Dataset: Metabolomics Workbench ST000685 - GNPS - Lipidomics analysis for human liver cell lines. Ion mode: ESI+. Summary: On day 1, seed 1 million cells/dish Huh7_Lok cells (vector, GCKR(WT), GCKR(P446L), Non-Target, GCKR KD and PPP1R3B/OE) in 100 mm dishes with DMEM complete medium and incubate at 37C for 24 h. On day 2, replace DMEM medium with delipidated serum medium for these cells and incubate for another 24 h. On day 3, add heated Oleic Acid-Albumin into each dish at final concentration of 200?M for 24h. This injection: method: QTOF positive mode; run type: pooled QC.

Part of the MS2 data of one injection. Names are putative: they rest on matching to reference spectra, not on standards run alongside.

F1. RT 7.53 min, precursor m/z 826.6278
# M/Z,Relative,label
184.0729,100.0,C5H15NO4P+
767.4998,15.9,
185.0760,13.5,
767.5823,5.8,
808.6700,3.3,
823.9726,2.9,
643.5087,2.9,
186.0749,2.4,
124.9992,2.3,
824.6469,2.2,
Annotation: Composition C47H89NO8P+; not identified further. Likely class: Glycerophospholipids. (p = 0.91)

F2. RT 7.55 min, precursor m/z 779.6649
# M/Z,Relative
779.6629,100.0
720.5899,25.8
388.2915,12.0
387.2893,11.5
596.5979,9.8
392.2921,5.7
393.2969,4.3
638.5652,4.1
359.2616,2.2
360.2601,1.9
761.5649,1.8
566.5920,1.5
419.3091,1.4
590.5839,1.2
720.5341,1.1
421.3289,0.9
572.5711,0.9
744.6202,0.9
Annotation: Not annotated.

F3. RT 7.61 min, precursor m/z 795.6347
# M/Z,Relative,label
795.6350,100.0,C44H89N2NaO6P+ precursor
736.5607,26.0,C41H80NNaO6P+ loss of C3H9N
612.5679,13.9,
184.0715,1.2,
793.0598,0.6,
Annotation: Likely formula C44H89N2O6P ([M+Na]+, ion C44H89N2NaO6P+). (p = 0.95)

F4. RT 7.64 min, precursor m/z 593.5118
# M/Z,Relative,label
593.5128,100.0,C37H69O5+ precursor
575.5032,70.5,C37H67O4+ loss of H2O
313.2718,26.7,C19H37O3+
337.2713,15.4,C21H37O3+
339.2863,5.8,C21H39O3+
263.2400,5.6,
575.5627,4.4,
519.4798,3.5,
501.4626,2.6,
319.2644,2.3,
311.2593,2.3,
245.2303,2.0,
123.1181,1.9,
573.6428,1.9,
107.0832,1.6,
237.2472,1.6,
55.0613,1.5,
67.0569,1.5,
Annotation: Likely formula C37H68O5 ([M+H]+, ion C37H69O5+). Likely class: Glycerolipids. (p = 0.98)

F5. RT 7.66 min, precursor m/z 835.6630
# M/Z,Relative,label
835.6655,100.0,C47H93N2NaO6P+ precursor
776.5932,21.7,C44H84NNaO6P+ loss of C3H9N
652.6006,12.1,
776.5350,1.9,
652.5375,1.2,
184.0725,1.0,
146.9809,0.5,
Annotation: [M+Na]+ of SM 42:2;O2, C47H93N2O6P. (p = 0.95)

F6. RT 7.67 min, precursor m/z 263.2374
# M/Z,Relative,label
263.2348,100.0,C18H31O+ precursor
245.2258,48.7,C18H29+ loss of H2O
95.0854,18.4,C7H11+
81.0697,16.3,C6H9+
67.0556,14.7,
109.1003,10.3,C8H13+
123.1163,8.8,C9H15+
121.0998,8.8,C9H13+
93.0691,8.6,C7H9+
79.0544,7.8,C6H7+
161.1310,7.5,C12H17+
175.1465,7.1,C13H19+ loss of C5H12O
133.1007,7.0,C10H13+
143.0559,6.5,
91.0543,6.1,C7H7+
135.1178,5.8,
151.1461,5.8,
69.0708,4.4,C5H9+
Annotation: Composition C18H31O+; not identified further. Likely class: Fatty Acyls. (p = 1.00)

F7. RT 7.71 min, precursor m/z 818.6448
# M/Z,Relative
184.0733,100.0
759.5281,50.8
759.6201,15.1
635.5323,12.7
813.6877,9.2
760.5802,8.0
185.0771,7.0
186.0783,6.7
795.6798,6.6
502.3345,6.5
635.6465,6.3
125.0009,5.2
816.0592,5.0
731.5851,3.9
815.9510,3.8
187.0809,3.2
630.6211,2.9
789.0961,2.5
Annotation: Not annotated.

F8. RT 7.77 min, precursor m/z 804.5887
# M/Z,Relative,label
804.5859,100.0,C47H83NO7P+ precursor
385.2732,26.7,
420.3221,15.8,
184.0724,13.4,C5H15NO4P+
745.4793,5.4,
734.6032,4.5,
621.4819,3.1,
663.5783,2.4,
788.6614,2.3,
761.5438,2.1,C45H78O7P+ loss of C2H5N
799.6727,2.0,
787.6551,1.7,
599.4966,1.5,
119.0859,1.2,C9H11+
198.0871,1.0,
185.0752,1.0,
237.0815,0.9,
787.6828,0.7,
Annotation: Level 4: C47H83NO7P+.

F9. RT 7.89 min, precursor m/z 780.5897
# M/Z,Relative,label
780.5788,100.0,
361.2736,18.1,C23H37O3+
420.3236,12.4,
721.4774,5.8,
597.4847,5.1,
639.5698,3.1,C43H75O3+
184.0723,1.9,C5H15NO4P+
575.5034,1.0,C37H67O4+
322.3464,0.9,C22H44N+
762.5790,0.9,C45H81NO6P+ loss of H2O
484.2831,0.8,C25H43NO6P+
146.9807,0.7,
389.3047,0.7,
203.1781,0.6,
269.2261,0.5,
Annotation: Composition C45H83NO7P+; not identified further. Likely class: Glycerophospholipids. (p = 1.00)

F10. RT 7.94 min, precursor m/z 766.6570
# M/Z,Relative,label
766.6553,100.0,C46H88NO7+ precursor
264.2683,14.8,C18H34N+
586.5923,7.4,C40H76NO+
236.2363,5.4,C16H30N+
604.6040,4.0,C40H78NO2+
588.6019,2.6,
184.0715,1.7,C9H12O4+•
282.2769,1.1,C18H36NO+
707.4955,1.0,
579.5476,0.8,
252.2676,0.8,C17H34N+
254.2450,0.7,
574.5880,0.7,C39H76NO+
581.5452,0.7,C37H73O4+
250.2503,0.6,
Annotation: Likely formula C46H89NO8 ([M+H-H2O]+, ion C46H88NO7+). (p = 0.96)

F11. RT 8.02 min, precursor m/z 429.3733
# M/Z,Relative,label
429.3717,100.0,C29H49O2+ precursor
165.0901,30.0,C10H13O2+
163.1103,5.9,C11H15O+
191.1064,5.7,C12H15O2+
177.0896,3.8,C11H13O2+
411.3535,3.5,
149.0950,3.2,C10H13O+
205.1214,2.7,C13H17O2+
137.0972,2.5,
219.1355,2.2,
201.1256,2.2,C14H17O+
233.1597,1.9,
71.0886,1.7,
310.2852,1.4,
359.2917,1.1,
187.1104,1.0,
187.1491,1.0,
303.2271,1.0,
Annotation: Composition C29H49O2+; not identified further. Likely class: Prenol lipids. (p = 0.99).
Ranked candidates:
  Cc1c(C)c2c(c(C)c1O)C=CC(C)(CCCC(C)CCCC(C)CCCC(C)C)O2 as [M+H]+: 12%
  Tocopherylquinone, CC1=C(C)C(=O)C(CCC(C)(O)CCCC(C)CCCC(C)CCCC(C)C)=C(C)C1=O as [M+H-H2O]+: 9%
  Cc1c(C)c2c(c(C)c1O)CCC(C)(CCCC(C)CCCC(C)CCCC(C)(C)O)O2 as [M+H-H2O]+: 4%
  13-hydroxy-alpha-tocopherol, Cc1c(C)c2c(c(C)c1O)CCC(C)(CCCC(C)CCCC(C)CCCC(C)CO)O2 as [M+H-H2O]+: 3%
  not listed: 72%

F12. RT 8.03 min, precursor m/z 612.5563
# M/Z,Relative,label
577.5198,100.0,C37H69O4+ loss of H2O + NH3
313.2738,14.5,C19H37O3+
339.2897,13.8,C21H39O3+
612.5575,11.5,C37H74NO5+ precursor
595.5322,2.9,
Annotation: Likely formula C37H70O5 ([M+NH4]+, ion C37H74NO5+). Likely class: Glycerolipids. (p = 0.92)

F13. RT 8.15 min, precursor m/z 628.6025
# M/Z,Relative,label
628.6018,100.0,C42H78NO2+ precursor
262.2521,23.1,C18H32N+
264.2679,16.6,C18H34N+
610.5917,7.7,C42H76NO+ loss of H2O
280.2628,3.8,C18H34NO+
282.2786,2.5,C18H36NO+
250.2516,2.1,C17H32N+
598.5911,1.9,C41H76NO+ loss of CH2O
252.2675,1.6,C17H34N+
626.5853,0.7,
593.5404,0.7,
Annotation: Composition C42H78NO2+; not identified further. Likely class: Sphingolipids. (p = 0.99)

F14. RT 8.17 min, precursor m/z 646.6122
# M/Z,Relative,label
646.6129,100.0,C42H80NO3+ precursor
628.6016,83.2,C42H78NO2+ loss of H2O
264.2682,34.6,C18H34N+
262.2520,17.2,C18H32N+
610.5919,7.4,C42H76NO+ loss of 2 H2O
282.2791,5.2,C18H36NO+
252.2665,4.7,C17H34N+
616.6012,4.0,C41H78NO2+ loss of CH2O
280.2632,2.5,
598.5931,2.1,
Annotation: Fragments are those of a ceramide. Mass fits Cer 42:3;O2, C42H79NO3, as [M+H]+. Only the total of carbons and double bonds is known.

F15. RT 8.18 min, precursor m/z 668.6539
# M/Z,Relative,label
668.6465,100.0,C42H86NO4+ precursor
650.6430,44.1,C42H84NO3+ loss of H2O
632.6295,6.6,C42H82NO2+ loss of 2 H2O
282.2798,5.6,C18H36NO+
311.2940,5.1,C20H39O2+
300.2921,4.5,
312.2968,3.8,
283.2627,3.7,C18H35O2+
666.4796,3.5,
318.3010,3.2,C18H40NO3+
264.2674,2.9,C18H34N+
633.5775,2.2,
Annotation: Likely formula C42H85NO4 ([M+H]+, ion C42H86NO4+). (p = 0.96)

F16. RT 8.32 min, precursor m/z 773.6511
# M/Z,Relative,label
773.6520,100.0,C44H90N2O6P+ precursor
632.6334,50.2,C42H82NO2+
614.6235,14.7,C42H80NO+
184.0725,13.2,C5H15NO4P+
755.6428,11.2,C44H88N2O5P+ loss of H2O
264.2700,3.9,
392.3882,2.0,
517.3738,1.5,
712.6013,1.4,
Annotation: Composition C44H90N2O6P+; not identified further. Likely class: Organic phosphoric acids and derivatives. (p = 1.00)

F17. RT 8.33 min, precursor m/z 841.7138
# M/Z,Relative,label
841.7137,100.0,C49H98N2O6P+ precursor
184.0729,23.0,C5H15NO4P+
778.6044,11.7,
654.6111,10.4,
837.6751,6.4,
782.6204,3.2,
781.6227,1.3,
838.9935,0.9,
658.6319,0.9,
614.6208,0.7,
823.7004,0.7,
656.6155,0.6,
782.5587,0.5,
Annotation: Fragments are those of a sphingomyelin. Mass fits SM 44:2;O2, C49H97N2O6P, as [M+H]+. Only the total of carbons and double bonds is known.

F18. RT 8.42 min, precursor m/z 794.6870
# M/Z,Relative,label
794.6860,100.0,C48H92NO7+ precursor
264.2679,15.2,C18H34N+
614.6226,6.3,C42H80NO+
632.6345,2.6,C42H82NO2+
616.6358,2.2,C42H82NO+
184.0723,1.8,C9H12O4+•
282.2784,1.2,C18H36NO+
252.2679,1.1,C17H34N+
602.6248,0.9,C41H80NO+
735.5264,0.8,
444.3313,0.7,C24H46NO6+
792.1257,0.6,
Annotation: Likely formula C48H93NO8 ([M+H-H2O]+, ion C48H92NO7+). (p = 0.98)

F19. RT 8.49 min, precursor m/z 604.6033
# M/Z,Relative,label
604.6022,100.0,C40H78NO2+ precursor
264.2682,45.8,C18H34N+
236.2365,23.9,C16H30N+
586.5920,12.0,C40H76NO+ loss of H2O
282.2787,7.4,C18H36NO+
252.2674,4.8,C17H34N+
250.2511,4.5,C17H32N+
254.2471,3.6,C16H32NO+
574.5909,3.1,C39H76NO+ loss of CH2O
224.2363,2.1,C15H30N+
340.3564,1.3,
368.3865,1.0,
602.6584,0.9,
Annotation: Composition C40H78NO2+; not identified further. Likely class: Sphingolipids. (p = 0.99)

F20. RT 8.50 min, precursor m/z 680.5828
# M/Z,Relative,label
680.5809,100.0,C41H78NO6+ precursor
575.5012,25.2,C37H67O4+
383.3156,25.2,C23H43O4+
407.3141,24.2,C25H43O4+
663.4510,10.5,
381.2993,6.7,C23H41O4+
547.4714,5.4,C35H63O4+
435.3450,5.2,C27H47O4+
409.3298,4.2,C25H45O4+
603.5372,4.0,C39H71O4+ loss of C2H7NO2
369.3515,3.2,C27H45+
379.2826,3.0,C23H39O4+
263.2383,2.5,
463.3747,2.4,C29H51O4+
59.0619,2.1,
662.5800,2.0,
519.4407,1.7,C33H59O4+
495.2644,1.7,
Annotation: [M+NH4]+ of TG 38:2, C41H74O6 (rule-based lipid annotation).

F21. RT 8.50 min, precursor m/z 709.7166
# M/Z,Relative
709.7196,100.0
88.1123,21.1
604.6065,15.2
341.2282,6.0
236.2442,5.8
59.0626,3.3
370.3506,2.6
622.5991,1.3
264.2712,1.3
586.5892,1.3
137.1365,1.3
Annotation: No annotation.

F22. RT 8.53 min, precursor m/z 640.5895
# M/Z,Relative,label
605.5513,100.0,C39H73O4+ loss of H2O + NH3
640.5896,38.2,C39H78NO5+ precursor
341.3062,15.9,
339.2892,13.3,C21H39O3+
262.2528,3.9,
283.2634,3.3,
623.5624,3.2,
264.2683,2.8,
Annotation: Likely formula C39H74O5 ([M+NH4]+, ion C39H78NO5+). Likely class: Glycerolipids. (p = 0.99)

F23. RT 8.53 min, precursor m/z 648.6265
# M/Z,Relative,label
630.6196,100.0,C42H80NO2+ loss of H2O
262.2523,34.8,C18H32N+
648.6280,28.2,C42H82NO3+ precursor
264.2683,22.3,C18H34N+
612.6093,11.1,C42H78NO+ loss of 2 H2O
280.2618,5.1,C18H34NO+
282.2786,3.9,
600.6064,3.2,
250.2514,3.0,
252.2666,2.2,
Annotation: Likely formula C42H81NO3 ([M+H]+, ion C42H82NO3+). Likely class: Sphingolipids. (p = 0.99)

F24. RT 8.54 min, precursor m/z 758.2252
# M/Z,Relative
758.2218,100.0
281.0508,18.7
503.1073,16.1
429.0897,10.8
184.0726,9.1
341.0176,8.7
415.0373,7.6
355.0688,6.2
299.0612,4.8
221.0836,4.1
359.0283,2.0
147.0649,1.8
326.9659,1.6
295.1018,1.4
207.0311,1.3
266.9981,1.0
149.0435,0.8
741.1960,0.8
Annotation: Not annotated.

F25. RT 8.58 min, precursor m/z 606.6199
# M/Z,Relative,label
606.6174,100.0,C40H80NO2+ precursor
588.6082,28.6,C40H78NO+ loss of H2O
266.2837,26.2,C18H36N+
340.3563,9.6,C22H46NO+
284.2941,4.4,C18H38NO+
604.6626,1.4,
Annotation: Composition C40H80NO2+; not identified further. Likely class: Sphingolipids. (p = 1.00)

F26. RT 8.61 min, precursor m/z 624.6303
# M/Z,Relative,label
624.6297,100.0,
606.6182,85.7,C40H80NO2+ loss of H2O
284.2943,10.9,C18H38NO+
340.3568,7.0,C22H46NO+
266.2833,5.6,C18H36N+
588.6078,4.6,C40H78NO+ loss of 2 H2O
302.3039,3.3,C18H40NO2+
Annotation: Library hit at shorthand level: Cer 40:0;O2 | C40H81NO3 | [M+H]+. Sum composition; the individual chains are not resolved.

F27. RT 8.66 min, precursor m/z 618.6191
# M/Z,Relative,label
618.6196,100.0,C41H80NO2+ precursor
264.2689,62.7,C18H34N+
600.6080,12.1,C41H78NO+ loss of H2O
282.2794,10.7,C18H36NO+
252.2686,6.7,C17H34N+
250.2528,3.6,C17H32N+
588.6086,3.3,C40H78NO+ loss of CH2O
354.3746,2.1,
Annotation: Composition C41H80NO2+; not identified further. Likely class: Sphingolipids. (p = 1.00)

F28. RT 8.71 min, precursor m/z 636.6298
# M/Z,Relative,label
618.6190,100.0,C41H80NO2+ loss of H2O
264.2681,47.7,C18H34N+
636.6302,18.3,C41H82NO3+ precursor
250.2519,15.8,C17H32N+
600.6085,10.9,C41H78NO+ loss of 2 H2O
282.2780,7.0,C18H36NO+
252.2677,4.7,C17H34N+
268.2634,2.5,
588.6094,2.5,
Annotation: Level 3: Cer 41:1;O2 | C41H81NO3 | [M+H]+.

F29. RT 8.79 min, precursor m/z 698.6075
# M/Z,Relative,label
369.3514,100.0,C27H45+
370.3546,25.1,
371.3561,18.3,
634.6479,10.2,
367.3389,4.2,
681.5720,4.1,
229.1933,3.8,
147.1158,3.6,
257.2217,3.5,
680.6917,3.2,
294.2139,3.1,
259.2475,3.0,
295.2263,2.7,
293.2079,2.7,
149.1303,2.6,
195.1336,2.5,
175.1466,2.5,
233.2250,2.4,
Annotation: Likely formula C45H76O4 ([M+NH4]+, ion C45H80NO4+). Likely class: Steroids and steroid derivatives. (p = 0.91)
